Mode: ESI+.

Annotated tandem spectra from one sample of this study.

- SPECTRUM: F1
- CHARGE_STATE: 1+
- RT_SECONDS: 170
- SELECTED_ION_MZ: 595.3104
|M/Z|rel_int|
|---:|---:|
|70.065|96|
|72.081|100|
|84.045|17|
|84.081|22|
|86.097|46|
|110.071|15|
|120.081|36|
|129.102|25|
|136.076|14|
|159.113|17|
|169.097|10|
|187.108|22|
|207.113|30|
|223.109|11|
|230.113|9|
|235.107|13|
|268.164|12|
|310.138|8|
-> Likely formula C27H42N6O9 ([M+H]+, ion C27H43N6O9+). (p = 0.95).
Peak assignments: 235.107 = C12H15N2O3+; 230.113 = C9H16N3O4+; 223.109 = C11H15N2O3+; 207.113 = C11H15N2O2+; 187.108 = C8H15N2O3+; 169.097 = C8H13N2O2+; 159.113 = C7H15N2O2+; 136.076 = C8H10NO+; 129.102 = C6H13N2O+; 120.081 = C8H10N+; 110.071 = C5H8N3+; 86.097 = C5H12N+; 84.081 = C5H10N+; 84.045 = C4H6NO+; 72.081 = C4H10N+; 70.065 = C4H8N+

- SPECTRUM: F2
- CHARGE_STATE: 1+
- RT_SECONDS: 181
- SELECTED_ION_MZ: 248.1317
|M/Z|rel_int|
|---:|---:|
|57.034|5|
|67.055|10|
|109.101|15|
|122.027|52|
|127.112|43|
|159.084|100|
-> Likely formula C11H21NO3S ([M+H]+, ion C11H22NO3S+). (p = 0.98).
Peak assignments: 159.084 = C8H15OS+ loss of C3H7NO2; 127.112 = C8H15O+; 122.027 = C3H8NO2S+; 109.101 = C8H13+; 67.055 = C5H7+; 57.034 = C3H5O+
Ranked candidates for C11H21NO3S [M+H]+: CCCCCC(=O)CCSCC(N)C(=O)O (in silico): 0.10; none of these: 0.90

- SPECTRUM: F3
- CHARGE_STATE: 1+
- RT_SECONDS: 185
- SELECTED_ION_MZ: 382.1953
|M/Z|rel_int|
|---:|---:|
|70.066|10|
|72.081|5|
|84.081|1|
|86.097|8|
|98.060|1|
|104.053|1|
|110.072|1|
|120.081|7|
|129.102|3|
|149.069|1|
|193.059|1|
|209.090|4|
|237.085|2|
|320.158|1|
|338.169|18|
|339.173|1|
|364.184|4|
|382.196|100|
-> Likely formula C16H29N3O6 ([M+Na]+, ion C16H29N3NaO6+). This ion alone may not settle the call. (p = 0.92).
Peak assignments: 382.196 = C16H29N3NaO6+ (precursor); 364.184 = C16H27N3NaO5+ loss of H2O; 338.169 = C14H25N3NaO5+ loss of C2H4O; 320.158 = C14H23N3NaO4+ loss of C2H6O2; 237.085 = C9H14N2NaO4+; 209.090 = C8H14N2NaO3+; 193.059 = C7H10N2NaO3+; 149.069 = C6H10N2NaO+; 129.102 = C6H13N2O+; 120.081 = C8H10N+; 110.072 = C5H8N3+; 98.060 = C5H8NO+; 86.097 = C5H12N+; 84.081 = C5H10N+; 72.081 = C4H10N+; 70.066 = C4H8N+

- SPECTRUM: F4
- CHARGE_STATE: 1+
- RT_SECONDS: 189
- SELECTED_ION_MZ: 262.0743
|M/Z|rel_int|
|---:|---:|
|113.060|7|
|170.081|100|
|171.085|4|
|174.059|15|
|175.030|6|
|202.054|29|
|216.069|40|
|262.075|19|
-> Best ion formula, uncertain: C10H16NO5S+. (p = 0.75).
Peak assignments: 262.075 = C10H16NO5S+ (precursor); 216.069 = C9H14NO3S+ loss of CH2O2; 202.054 = C8H12NO3S+ loss of C2H4O2; 174.059 = C7H12NO2S+ loss of C3H4O3; 170.081 = C8H12NO3+ loss of C2H4O2S; 113.060 = C6H9O2+

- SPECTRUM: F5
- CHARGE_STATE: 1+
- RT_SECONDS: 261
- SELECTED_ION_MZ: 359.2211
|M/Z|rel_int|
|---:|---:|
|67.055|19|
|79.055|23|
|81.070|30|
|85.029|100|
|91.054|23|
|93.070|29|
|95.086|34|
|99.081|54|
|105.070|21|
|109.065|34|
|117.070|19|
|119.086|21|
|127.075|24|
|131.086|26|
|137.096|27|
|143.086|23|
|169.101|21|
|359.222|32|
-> The ion is C22H31O4+. (p = 1.00).
Peak assignments: 359.222 = C22H31O4+ (precursor); 169.101 = C13H13+; 143.086 = C11H11+; 137.096 = C9H13O+; 131.086 = C10H11+; 127.075 = C7H11O2+; 119.086 = C9H11+; 117.070 = C9H9+; 109.065 = C7H9O+; 105.070 = C8H9+; 99.081 = C6H11O+; 95.086 = C7H11+; 93.070 = C7H9+; 91.054 = C7H7+; 85.029 = C4H5O2+; 81.070 = C6H9+; 79.055 = C6H7+; 67.055 = C5H7+

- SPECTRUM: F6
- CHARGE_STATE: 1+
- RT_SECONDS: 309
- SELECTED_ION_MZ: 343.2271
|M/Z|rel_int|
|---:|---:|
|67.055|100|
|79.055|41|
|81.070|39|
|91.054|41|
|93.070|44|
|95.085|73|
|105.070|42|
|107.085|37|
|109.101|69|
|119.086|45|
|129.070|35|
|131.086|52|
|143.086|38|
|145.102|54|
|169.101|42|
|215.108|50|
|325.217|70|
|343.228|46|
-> The ion is C22H31O3+. (p = 1.00).
Peak assignments: 343.228 = C22H31O3+ (precursor); 325.217 = C22H29O2+ loss of H2O; 215.108 = C14H15O2+; 169.101 = C13H13+; 145.102 = C11H13+; 143.086 = C11H11+; 131.086 = C10H11+; 129.070 = C10H9+; 119.086 = C9H11+; 109.101 = C8H13+; 107.085 = C8H11+; 105.070 = C8H9+; 95.085 = C7H11+; 93.070 = C7H9+; 91.054 = C7H7+; 81.070 = C6H9+; 79.055 = C6H7+; 67.055 = C5H7+

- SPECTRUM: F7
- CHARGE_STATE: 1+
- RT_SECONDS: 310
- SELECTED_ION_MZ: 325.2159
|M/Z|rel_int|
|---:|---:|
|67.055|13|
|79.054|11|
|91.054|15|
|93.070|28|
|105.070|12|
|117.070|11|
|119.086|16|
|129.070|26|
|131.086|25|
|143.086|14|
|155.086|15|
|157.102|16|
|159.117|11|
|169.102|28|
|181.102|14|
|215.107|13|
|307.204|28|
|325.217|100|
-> The ion is C22H29O2+. (p = 1.00).
Peak assignments: 325.217 = C22H29O2+ (precursor); 215.107 = C14H15O2+; 181.102 = C14H13+; 169.102 = C13H13+; 159.117 = C12H15+; 157.102 = C12H13+; 155.086 = C12H11+; 143.086 = C11H11+; 131.086 = C10H11+; 129.070 = C10H9+; 119.086 = C9H11+; 117.070 = C9H9+; 105.070 = C8H9+; 93.070 = C7H9+; 91.054 = C7H7+; 79.054 = C6H7+; 67.055 = C5H7+
Ranked candidates for C22H32O4 [M+H-2H2O]+: Iloprost, CC#CCC(C)C(O)C=CC1C(O)CC2CC(=CCCCC(=O)O)CC21: 0.48; none of these: 0.52

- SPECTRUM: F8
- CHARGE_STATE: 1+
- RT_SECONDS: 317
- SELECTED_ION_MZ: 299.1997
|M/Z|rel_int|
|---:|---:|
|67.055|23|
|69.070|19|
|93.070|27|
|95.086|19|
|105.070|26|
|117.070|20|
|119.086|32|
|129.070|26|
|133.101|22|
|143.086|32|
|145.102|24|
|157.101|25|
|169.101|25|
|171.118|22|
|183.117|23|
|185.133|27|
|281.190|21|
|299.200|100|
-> The ion is C20H27O2+. (p = 0.99).
Peak assignments: 299.200 = C20H27O2+ (precursor); 281.190 = C20H25O+ loss of H2O; 185.133 = C14H17+; 183.117 = C14H15+; 171.118 = C13H15+; 169.101 = C13H13+; 157.101 = C12H13+; 145.102 = C11H13+; 143.086 = C11H11+; 133.101 = C10H13+; 129.070 = C10H9+; 119.086 = C9H11+; 117.070 = C9H9+; 105.070 = C8H9+; 95.086 = C7H11+; 93.070 = C7H9+; 69.070 = C5H9+; 67.055 = C5H7+

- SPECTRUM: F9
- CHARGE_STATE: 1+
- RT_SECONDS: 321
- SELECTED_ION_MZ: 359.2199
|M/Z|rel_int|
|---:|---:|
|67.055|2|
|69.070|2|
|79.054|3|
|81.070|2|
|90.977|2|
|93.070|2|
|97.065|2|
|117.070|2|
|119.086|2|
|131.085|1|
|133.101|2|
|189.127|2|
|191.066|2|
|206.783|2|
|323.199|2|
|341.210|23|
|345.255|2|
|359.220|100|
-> Likely formula C20H32O4 ([M+Na]+, ion C20H32NaO4+). (p = 0.99).
Peak assignments: 359.220 = C20H32NaO4+ (precursor); 341.210 = C20H30NaO3+ loss of H2O; 189.127 = C13H17O+; 133.101 = C10H13+; 119.086 = C9H11+; 117.070 = C9H9+; 97.065 = C6H9O+; 93.070 = C7H9+; 81.070 = C6H9+; 79.054 = C6H7+; 69.070 = C5H9+; 67.055 = C5H7+
Ranked candidates for C20H32O4 [M+Na]+: Prostaglandin F2-alpha 1,15-lactone, CCCCCC1C=CC2C(O)CC(O)C2CC=CCCCC(=O)O1: 0.14; 11-deoxy Prostaglandin E2, CCCCCC(O)C=CC1CCC(=O)C1CC=CCCCC(=O)O: 0.05; none of these: 0.81

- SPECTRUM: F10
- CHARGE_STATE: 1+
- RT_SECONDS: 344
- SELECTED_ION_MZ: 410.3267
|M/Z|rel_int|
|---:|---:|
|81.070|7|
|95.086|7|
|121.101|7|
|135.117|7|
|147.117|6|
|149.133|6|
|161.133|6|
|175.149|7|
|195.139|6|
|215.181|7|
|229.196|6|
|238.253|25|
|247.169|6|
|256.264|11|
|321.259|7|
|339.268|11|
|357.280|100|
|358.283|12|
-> The ion is C24H44NO4+. Likely class: Steroids and steroid derivatives. (p = 1.00).
Peak assignments: 357.280 = C24H37O2+ loss of 2 H2O + NH3; 339.268 = C24H35O+ loss of H9NO3; 321.259 = C24H33+ loss of H11NO4; 256.264 = C16H34NO+; 238.253 = C16H32N+; 215.181 = C16H23+; 195.139 = C12H19O2+; 175.149 = C13H19+; 161.133 = C12H17+; 149.133 = C11H17+; 147.117 = C11H15+; 135.117 = C10H15+; 121.101 = C9H13+; 95.086 = C7H11+; 81.070 = C6H9+

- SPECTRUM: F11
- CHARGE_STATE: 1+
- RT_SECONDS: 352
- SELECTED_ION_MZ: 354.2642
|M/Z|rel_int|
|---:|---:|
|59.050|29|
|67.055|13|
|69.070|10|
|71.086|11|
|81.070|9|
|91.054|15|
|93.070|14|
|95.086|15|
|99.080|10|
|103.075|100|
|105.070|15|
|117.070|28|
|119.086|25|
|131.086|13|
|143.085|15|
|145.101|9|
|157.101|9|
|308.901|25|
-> The ion is C20H36NO4+. (p = 0.96).
Peak assignments: 157.101 = C12H13+; 145.101 = C11H13+; 143.085 = C11H11+; 131.086 = C10H11+; 119.086 = C9H11+; 117.070 = C9H9+; 105.070 = C8H9+; 103.075 = C5H11O2+; 99.080 = C6H11O+; 95.086 = C7H11+; 93.070 = C7H9+; 91.054 = C7H7+; 81.070 = C6H9+; 71.086 = C5H11+; 69.070 = C5H9+; 67.055 = C5H7+; 59.050 = C3H7O+

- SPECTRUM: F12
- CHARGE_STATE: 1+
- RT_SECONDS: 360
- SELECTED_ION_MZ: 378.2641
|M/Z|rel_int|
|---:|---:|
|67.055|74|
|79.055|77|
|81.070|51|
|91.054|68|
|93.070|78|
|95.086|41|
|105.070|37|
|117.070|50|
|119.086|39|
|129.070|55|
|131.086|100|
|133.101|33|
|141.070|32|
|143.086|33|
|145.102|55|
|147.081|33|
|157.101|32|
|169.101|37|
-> The ion is C22H36NO4+. (p = 1.00).
Peak assignments: 169.101 = C13H13+; 157.101 = C12H13+; 147.081 = C10H11O+; 145.102 = C11H13+; 143.086 = C11H11+; 141.070 = C11H9+; 133.101 = C10H13+; 131.086 = C10H11+; 129.070 = C10H9+; 119.086 = C9H11+; 117.070 = C9H9+; 105.070 = C8H9+; 95.086 = C7H11+; 93.070 = C7H9+; 91.054 = C7H7+; 81.070 = C6H9+; 79.055 = C6H7+; 67.055 = C5H7+

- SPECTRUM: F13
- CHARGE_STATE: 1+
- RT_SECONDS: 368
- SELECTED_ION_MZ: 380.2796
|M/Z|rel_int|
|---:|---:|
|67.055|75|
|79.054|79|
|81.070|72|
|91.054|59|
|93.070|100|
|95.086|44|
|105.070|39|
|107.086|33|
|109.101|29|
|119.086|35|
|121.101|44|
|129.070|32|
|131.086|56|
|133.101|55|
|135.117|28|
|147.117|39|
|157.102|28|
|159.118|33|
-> The ion is C22H38NO4+. (p = 1.00).
Peak assignments: 159.118 = C12H15+; 157.102 = C12H13+; 147.117 = C11H15+; 135.117 = C10H15+; 133.101 = C10H13+; 131.086 = C10H11+; 129.070 = C10H9+; 121.101 = C9H13+; 119.086 = C9H11+; 109.101 = C8H13+; 107.086 = C8H11+; 105.070 = C8H9+; 95.086 = C7H11+; 93.070 = C7H9+; 91.054 = C7H7+; 81.070 = C6H9+; 79.054 = C6H7+; 67.055 = C5H7+

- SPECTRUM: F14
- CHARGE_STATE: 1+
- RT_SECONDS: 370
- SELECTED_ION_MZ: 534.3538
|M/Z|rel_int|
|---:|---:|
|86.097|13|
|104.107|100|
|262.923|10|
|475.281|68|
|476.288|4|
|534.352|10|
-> Likely formula C25H54NO7P ([M+Na]+, ion C25H54NNaO7P+). (p = 0.98).
Peak assignments: 534.352 = C25H54NNaO7P+ (precursor); 475.281 = C22H45NaO7P+ loss of C3H9N; 104.107 = C5H14NO+; 86.097 = C5H12N+
Ranked candidates for C25H54NO7P [M+Na]+: 1-O-(2-methoxyhexadecyl)-glycerol-3-phosphocholine, CCCCCCCCCCCCCCC(COCC(O)COP(=O)([O-])OCC[N+](C)(C)C)OC: 0.30; CCCCCCCCCCCCCCCC(C)(O)OCC(O)COP(=O)([O-])OCC[N+](C)(C)C: 0.06; CCCCCCCCCCCCCCC(O)COCC(COP(=O)([O-])OCC[N+](C)(C)C)OC: 0.06; none of these: 0.58

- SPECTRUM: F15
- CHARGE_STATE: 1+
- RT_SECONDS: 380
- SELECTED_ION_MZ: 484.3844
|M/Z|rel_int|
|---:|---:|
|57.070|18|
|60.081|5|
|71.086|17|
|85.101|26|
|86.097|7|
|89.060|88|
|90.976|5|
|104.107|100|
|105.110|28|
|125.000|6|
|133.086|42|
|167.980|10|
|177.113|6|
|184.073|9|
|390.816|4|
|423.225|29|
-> The ion is C24H54NO8+. (p = 0.96).
Peak assignments: 177.113 = C8H17O4+; 133.086 = C6H13O3+; 89.060 = C4H9O2+; 85.101 = C6H13+; 71.086 = C5H11+; 57.070 = C4H9+

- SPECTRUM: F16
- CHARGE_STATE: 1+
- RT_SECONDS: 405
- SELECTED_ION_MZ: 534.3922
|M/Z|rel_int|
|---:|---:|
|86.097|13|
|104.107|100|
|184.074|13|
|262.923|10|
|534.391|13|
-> The ion is C28H57NO6P+. (p = 0.99).
Peak assignments: 534.391 = C28H57NO6P+ (precursor); 184.074 = C5H15NO4P+; 104.107 = C5H14NO+; 86.097 = C5H12N+

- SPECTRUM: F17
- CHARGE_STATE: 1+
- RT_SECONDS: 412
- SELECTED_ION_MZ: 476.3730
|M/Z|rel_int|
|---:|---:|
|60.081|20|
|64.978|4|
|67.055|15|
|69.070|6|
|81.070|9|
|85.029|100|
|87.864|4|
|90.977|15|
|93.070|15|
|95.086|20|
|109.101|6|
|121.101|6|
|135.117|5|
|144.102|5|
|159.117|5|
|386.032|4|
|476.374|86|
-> The ion is C29H50NO4+. Likely class: Fatty Acyls. (p = 1.00).
Peak assignments: 476.374 = C29H50NO4+ (precursor); 159.117 = C12H15+; 144.102 = C7H14NO2+; 135.117 = C10H15+; 121.101 = C9H13+; 109.101 = C8H13+; 95.086 = C7H11+; 93.070 = C7H9+; 85.029 = C4H5O2+; 81.070 = C6H9+; 69.070 = C5H9+; 67.055 = C5H7+; 60.081 = C3H10N+

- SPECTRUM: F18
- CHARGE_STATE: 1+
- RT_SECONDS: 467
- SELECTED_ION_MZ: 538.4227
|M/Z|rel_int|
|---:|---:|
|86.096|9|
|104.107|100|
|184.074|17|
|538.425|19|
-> The ion is C28H61NO6P+. Likely class: Glycerophospholipids. (p = 1.00).
Peak assignments: 538.425 = C28H61NO6P+ (precursor); 184.074 = C5H15NO4P+; 104.107 = C5H14NO+; 86.096 = C5H12N+

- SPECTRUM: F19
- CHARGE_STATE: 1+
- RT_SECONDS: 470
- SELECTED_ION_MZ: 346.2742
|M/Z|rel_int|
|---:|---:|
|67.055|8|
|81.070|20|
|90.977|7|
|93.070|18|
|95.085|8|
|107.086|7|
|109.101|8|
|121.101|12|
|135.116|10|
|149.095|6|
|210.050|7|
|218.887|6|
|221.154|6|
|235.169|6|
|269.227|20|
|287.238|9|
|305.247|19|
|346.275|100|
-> The ion is C22H36NO2+. (p = 0.98).
Peak assignments: 346.275 = C22H36NO2+ (precursor); 305.247 = C20H33O2+ loss of C2H3N; 287.238 = C20H31O+ loss of C2H5NO; 269.227 = C20H29+ loss of C2H7NO2; 235.169 = C15H23O2+; 221.154 = C14H21O2+; 149.095 = C10H13O+; 135.116 = C10H15+; 121.101 = C9H13+; 109.101 = C8H13+; 107.086 = C8H11+; 95.085 = C7H11+; 93.070 = C7H9+; 81.070 = C6H9+; 67.055 = C5H7+
